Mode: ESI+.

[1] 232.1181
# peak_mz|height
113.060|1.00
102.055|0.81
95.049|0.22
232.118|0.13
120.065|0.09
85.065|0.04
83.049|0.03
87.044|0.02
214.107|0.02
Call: Likely formula C10H17NO5 ([M+H]+, ion C10H18NO5+). tR 1.6 min.
Assigned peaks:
  232.118 precursor
  120.065 C4H10NO3+
  113.060 C6H9O2+
  102.055 C4H8NO2+
  95.049 C6H7O+

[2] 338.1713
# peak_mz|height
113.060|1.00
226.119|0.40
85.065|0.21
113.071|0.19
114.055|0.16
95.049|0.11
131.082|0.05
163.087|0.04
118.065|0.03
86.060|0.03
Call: Ion formula probably C16H24N3O5+. tR 1.6 min.
Assigned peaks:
  226.119 C10H16N3O3+
  131.082 C5H11N2O2+
  114.055 C5H8NO2+
  113.071 C5H9N2O+
  113.060 C6H9O2+
  95.049 C6H7O+
  85.065 C5H9O+

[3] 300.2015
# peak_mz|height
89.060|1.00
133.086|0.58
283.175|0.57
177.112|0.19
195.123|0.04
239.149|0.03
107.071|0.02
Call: [M+NH4]+ of C12H26O7: Hexaethylene glycol, OCCOCCOCCOCCOCCOCCO. tR 1.6 min.
Assigned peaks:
  283.175 C12H27O7+ (loss of NH3)
  195.123 C8H19O5+ (*OCCOCCOCCOCCO)
  133.086 C6H13O3+ (*CCOCCOCCO)
  89.060 C4H9O2+ (*CCOCCO)
Candidates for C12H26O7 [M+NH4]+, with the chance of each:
  95% Hexaethylene glycol, OCCOCCOCCOCCOCCOCCO
  5% something else

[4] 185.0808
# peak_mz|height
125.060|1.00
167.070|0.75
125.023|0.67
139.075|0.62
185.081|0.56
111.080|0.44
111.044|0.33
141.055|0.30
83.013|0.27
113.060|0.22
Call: Likely formula C9H12O4 ([M+H]+, ion C9H13O4+). Likely class: Pyrans. tR 1.6 min.
Assigned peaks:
  185.081 precursor
  167.070 C9H11O3+ (loss of H2O)
  141.055 C7H9O3+ (loss of C2H4O)
  139.075 C8H11O2+ (loss of CH2O2)
  125.060 C7H9O2+ (loss of C2H4O2)
  125.023 C6H5O3+ (loss of C3H8O)
  113.060 C6H9O2+ (loss of C3H4O2)
  111.080 C7H11O+ (loss of C2H2O3)
  111.044 C6H7O2+ (loss of C3H6O2)
  83.013 C4H3O2+
Candidates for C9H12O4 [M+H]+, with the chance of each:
  41% 4-hydroxy-6-[(2S)-2-hydroxypropyl]-3-methylpyran-2-one, Cc1c(O)cc(CC(C)O)oc1=O
  4% 3-hydroxy-5-methyl-6-(2-hydroxypropyl)-2H-pyran-2-one, Cc1cc(O)c(=O)oc1CC(C)O
  55% something else

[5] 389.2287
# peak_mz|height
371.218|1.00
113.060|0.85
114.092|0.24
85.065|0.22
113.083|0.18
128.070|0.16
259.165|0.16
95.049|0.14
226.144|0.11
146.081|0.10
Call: Ion formula probably C18H33N2O7+. tR 1.6 min.
Assigned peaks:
  371.218 C18H31N2O6+ (loss of H2O)
  259.165 C12H23N2O4+
  226.144 C12H20NO3+
  146.081 C6H12NO3+
  128.070 C6H10NO2+
  114.092 C6H12NO+
  113.060 C6H9O2+
  95.049 C6H7O+
  85.065 C5H9O+

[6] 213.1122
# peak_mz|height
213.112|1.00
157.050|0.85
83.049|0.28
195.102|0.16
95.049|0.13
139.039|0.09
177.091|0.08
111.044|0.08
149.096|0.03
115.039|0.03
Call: Composition C11H17O4+; not identified further. tR 1.6 min.
Assigned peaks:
  213.112 precursor
  195.102 C11H15O3+ (loss of H2O)
  177.091 C11H13O2+ (loss of 2 H2O)
  157.050 C7H9O4+ (loss of C4H8)
  149.096 C10H13O+ (loss of CH2O2 + H2O)
  139.039 C7H7O3+ (loss of C4H10O)
  111.044 C6H7O2+
  95.049 C6H7O+
  83.049 C5H7O+

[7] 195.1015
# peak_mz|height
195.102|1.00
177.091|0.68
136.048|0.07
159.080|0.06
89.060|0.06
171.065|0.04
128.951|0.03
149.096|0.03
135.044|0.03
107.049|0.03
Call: Composition C11H15O3+; not identified further. May be an in-source fragment of scan 6. tR 1.7 min.
Assigned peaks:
  195.102 precursor
  177.091 C11H13O2+ (loss of H2O)
  159.080 C11H11O+ (loss of 2 H2O)
  149.096 C10H13O+ (loss of CH2O2)
  135.044 C8H7O2+ (loss of C3H8O)

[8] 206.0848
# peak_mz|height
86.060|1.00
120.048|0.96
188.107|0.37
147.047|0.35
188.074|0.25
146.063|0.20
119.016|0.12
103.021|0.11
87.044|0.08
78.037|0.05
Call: Likely formula C8H15NO3S ([M+H]+, ion C8H16NO3S+). tR 1.7 min.
Assigned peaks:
  188.074 C8H14NO2S+ (loss of H2O)
  147.047 C6H11O2S+ (loss of C2H5NO)
  146.063 C6H12NOS+ (loss of C2H4O2)
  120.048 C4H10NOS+ (loss of C4H6O2)
  119.016 C4H7O2S+ (loss of C4H9NO)
  103.021 C4H7OS+
  87.044 C4H7O2+
  86.060 C4H8NO+
  78.037 C2H8NS+

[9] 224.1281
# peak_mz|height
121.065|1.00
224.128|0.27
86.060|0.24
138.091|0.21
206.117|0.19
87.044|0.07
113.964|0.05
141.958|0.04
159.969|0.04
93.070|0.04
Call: Composition C12H18NO3+; not identified further. tR 1.7 min.
Assigned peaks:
  224.128 precursor
  206.117 C12H16NO2+ (loss of H2O)
  138.091 C8H12NO+ (loss of C4H6O2)
  121.065 C8H9O+
  87.044 C4H7O2+
  86.060 C4H8NO+

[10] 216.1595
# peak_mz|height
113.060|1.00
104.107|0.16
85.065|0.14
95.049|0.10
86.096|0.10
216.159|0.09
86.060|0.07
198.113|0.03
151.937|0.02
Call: Likely formula C11H21NO3 ([M+H]+, ion C11H22NO3+). tR 1.7 min.
Assigned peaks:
  216.159 precursor
  113.060 C6H9O2+
  104.107 C5H14NO+
  95.049 C6H7O+
  86.096 C5H12N+
  86.060 C4H8NO+
  85.065 C5H9O+
Candidates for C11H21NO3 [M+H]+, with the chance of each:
  19% CC(=O)CCCC(=O)NCCCCCO (in silico)
  81% something else

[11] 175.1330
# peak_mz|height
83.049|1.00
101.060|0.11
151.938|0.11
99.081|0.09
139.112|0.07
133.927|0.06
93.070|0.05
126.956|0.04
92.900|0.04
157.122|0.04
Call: Likely formula C9H18O3 ([M+H]+, ion C9H19O3+). tR 1.8 min.
Assigned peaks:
  157.122 C9H17O2+ (loss of H2O)
  139.112 C9H15O+ (loss of 2 H2O)
  101.060 C5H9O2+ (loss of C4H10O)
  99.081 C6H11O+ (loss of C3H8O2)
  93.070 C7H9+ (loss of C2H10O3)
  83.049 C5H7O+ (loss of C4H12O2)
Candidates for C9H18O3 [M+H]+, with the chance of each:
  13% 2,8-dihydroxynonan-5-one, CC(O)CCC(=O)CCC(C)O
  8% 3,7-dihydroxynonan-5-one, CCC(O)CC(=O)CC(O)CC
  7% 2,6-dihydroxy-2,6-dimethylheptan-4-one, CC(C)(O)CC(=O)CC(C)(C)O
  5% 1,9-dihydroxynonan-5-one, O=C(CCCCO)CCCCO
  67% something else

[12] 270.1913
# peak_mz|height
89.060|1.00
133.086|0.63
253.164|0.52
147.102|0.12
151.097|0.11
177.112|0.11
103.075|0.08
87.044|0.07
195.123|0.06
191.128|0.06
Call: Likely formula C11H24O6 ([M+NH4]+, ion C11H28NO6+). tR 1.8 min.
Assigned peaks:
  253.164 C11H25O6+ (loss of NH3)
  195.123 C8H19O5+ (loss of C3H9NO)
  191.128 C9H19O4+ (loss of C2H9NO2)
  177.112 C8H17O4+ (loss of C3H11NO2)
  151.097 C6H15O4+
  147.102 C7H15O3+
  133.086 C6H13O3+
  103.075 C5H11O2+
  89.060 C4H9O2+
  87.044 C4H7O2+
Candidates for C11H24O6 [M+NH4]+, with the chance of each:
  10% CC(CO)OCCOCCOCCOCCO (in silico)
  10% CC(O)COCCOCCOCCOCCO
  7% 2,5,8,11,14-Pentaoxahexadecan-16-ol, COCCOCCOCCOCCOCCO
  73% something else

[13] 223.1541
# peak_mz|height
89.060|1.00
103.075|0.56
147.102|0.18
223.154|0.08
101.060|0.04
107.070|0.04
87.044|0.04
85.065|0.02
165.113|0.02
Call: Likely formula C10H22O5 ([M+H]+, ion C10H23O5+). tR 1.8 min.
Assigned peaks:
  223.154 precursor
  147.102 C7H15O3+ (loss of C3H8O2)
  103.075 C5H11O2+
  101.060 C5H9O2+
  89.060 C4H9O2+
Candidates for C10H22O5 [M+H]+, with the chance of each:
  11% CC(O)COC(C)COCCOCCO (in silico)
  9% 2-[2-[2-(2-hydroxyethoxy)ethoxy]propoxy]propan-1-ol, CC(CO)OCC(C)OCCOCCO
  4% CC(CO)OC(C)COCCOCCO (in silico)
  76% something else

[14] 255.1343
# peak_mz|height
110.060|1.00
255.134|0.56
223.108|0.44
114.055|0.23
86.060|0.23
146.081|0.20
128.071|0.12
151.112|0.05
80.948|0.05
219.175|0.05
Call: Composition C12H19N2O4+; not identified further. tR 1.8 min.
Assigned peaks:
  255.134 precursor
  223.108 C11H15N2O3+ (loss of CH4O)
  151.112 C10H15O+
  146.081 C6H12NO3+
  128.071 C6H10NO2+
  114.055 C5H8NO2+
  110.060 C6H8NO+
  86.060 C4H8NO+

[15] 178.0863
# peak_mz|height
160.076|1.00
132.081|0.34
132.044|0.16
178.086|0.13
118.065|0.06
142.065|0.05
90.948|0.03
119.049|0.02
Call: Likely formula C10H11NO2 ([M+H]+, ion C10H12NO2+). tR 1.8 min.
Assigned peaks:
  178.086 precursor
  160.076 C10H10NO+ (loss of H2O)
  142.065 C10H8N+ (loss of 2 H2O)
  132.081 C9H10N+ (loss of CH2O2)
  132.044 C8H6NO+ (loss of C2H6O)
  118.065 C8H8N+ (loss of C2H4O2)
Candidates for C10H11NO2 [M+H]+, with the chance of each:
  9% 3-(2-hydroxyethyl)-1,3-dihydroindol-2-one, O=C1Nc2ccccc2C1CCO
  8% 3-hydroxy-1,3,4,5-tetrahydro-1-benzazepin-2-one, O=C1Nc2ccccc2CCC1O
  4% 3a-Hydroxyfuroindoline, OC12CCOC1Nc1ccccc12
  3% CC1c2ccccc2NC(=O)C1O (in silico)
  76% something else

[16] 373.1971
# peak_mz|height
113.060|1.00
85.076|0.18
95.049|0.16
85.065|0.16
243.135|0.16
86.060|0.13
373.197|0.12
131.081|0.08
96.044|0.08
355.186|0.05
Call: Likely formula C17H28N2O7 ([M+H]+, ion C17H29N2O7+). Likely class: Carboxylic acids and derivatives. tR 1.8 min.
Assigned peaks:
  373.197 precursor
  355.186 C17H27N2O6+ (loss of H2O)
  243.135 C11H19N2O4+
  131.081 C5H11N2O2+
  113.060 C6H9O2+
  96.044 C5H6NO+
  95.049 C6H7O+
  86.060 C4H8NO+
  85.076 C4H9N2+
  85.065 C5H9O+
Candidates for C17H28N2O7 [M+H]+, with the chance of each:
  21% CC(=CC(=O)N(O)CCCC(N)C(=O)OCCC(C)=CC(=O)O)CCO (in silico)
  79% something else

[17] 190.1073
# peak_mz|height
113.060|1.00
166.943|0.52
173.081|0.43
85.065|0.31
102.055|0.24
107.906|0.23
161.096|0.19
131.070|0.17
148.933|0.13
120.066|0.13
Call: Composition C8H16NO4+; not identified further. tR 1.8 min.
Assigned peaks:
  173.081 C8H13O4+ (loss of NH3)
  131.070 C6H11O3+ (loss of C2H5NO)
  120.066 C4H10NO3+ (loss of C4H6O)
  113.060 C6H9O2+ (loss of C2H7NO2)
  102.055 C4H8NO2+ (loss of C4H8O2)
  85.065 C5H9O+

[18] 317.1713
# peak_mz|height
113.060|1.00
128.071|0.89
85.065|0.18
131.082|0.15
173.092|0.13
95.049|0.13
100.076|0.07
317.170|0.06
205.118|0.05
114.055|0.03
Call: Likely formula C14H24N2O6 ([M+H]+, ion C14H25N2O6+). Likely class: Carboxylic acids and derivatives. tR 1.8 min.
Assigned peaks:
  317.170 precursor
  205.118 C8H17N2O4+
  173.092 C7H13N2O3+
  131.082 C5H11N2O2+
  128.071 C6H10NO2+
  113.060 C6H9O2+
  100.076 C5H10NO+
  95.049 C6H7O+
  85.065 C5H9O+
Candidates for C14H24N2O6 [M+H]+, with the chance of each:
  17% COC(=O)C(CCCN(O)C(=O)C=C(C)CCO)NC(C)=O (in silico)
  3% CON(CCCC(NC(C)=O)C(=O)O)C(=O)C=C(C)CCO (in silico)
  80% something else

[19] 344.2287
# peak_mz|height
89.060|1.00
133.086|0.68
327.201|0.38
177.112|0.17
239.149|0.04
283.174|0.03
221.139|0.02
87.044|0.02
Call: [M+NH4]+ of C14H30O8: heptaethylene glycol, OCCOCCOCCOCCOCCOCCOCCO. Likely class: Organooxygen compounds. tR 1.9 min.
Assigned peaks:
  327.201 C14H31O8+ (loss of NH3)
  177.112 C8H17O4+ (*CCOCCOCCOCCO)
  133.086 C6H13O3+ (*CCOCCOCCO)
  89.060 C4H9O2+ (*CCOCCO)
Candidates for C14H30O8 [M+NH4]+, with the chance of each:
  96% heptaethylene glycol, OCCOCCOCCOCCOCCOCCOCCO
  4% something else

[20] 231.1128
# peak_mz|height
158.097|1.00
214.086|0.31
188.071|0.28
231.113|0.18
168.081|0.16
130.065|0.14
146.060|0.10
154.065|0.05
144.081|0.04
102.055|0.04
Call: C13H14N2O2, seen as [M+H]+. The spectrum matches Tetrahydroharman-3-carboxylic acid, N1C(C(=O)O)Cc2c([nH]c3ccccc23)C1C (MSI level 2). Isomers are not excluded. tR 1.9 min.
Assigned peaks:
  231.113 precursor
  214.086 C13H12NO2+ (loss of NH3)
  188.071 C11H10NO2+ (loss of C2H5N)
  168.081 C12H10N+ (loss of CH5NO2)
  158.097 C11H12N+ (loss of C2H3NO2)
  154.065 C11H8N+ (loss of C2H7NO2)
  146.060 C9H8NO+ (loss of C4H7NO)
  144.081 C10H10N+ (loss of C3H5NO2)
  130.065 C9H8N+ indolylmethyl (quinolinium)
  102.055 C4H8NO2+

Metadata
Organism: Eutypa lata
MS platform: Q Exactive
Preparation in this study: Fungal culture extracts analysed by LC-MS on a Q Exactive.
Sample: extract: culture extract; treatment: iron added
Dataset: Fungal siderophores with iron-addition
Tags: wine, fungus, siderophore, iron
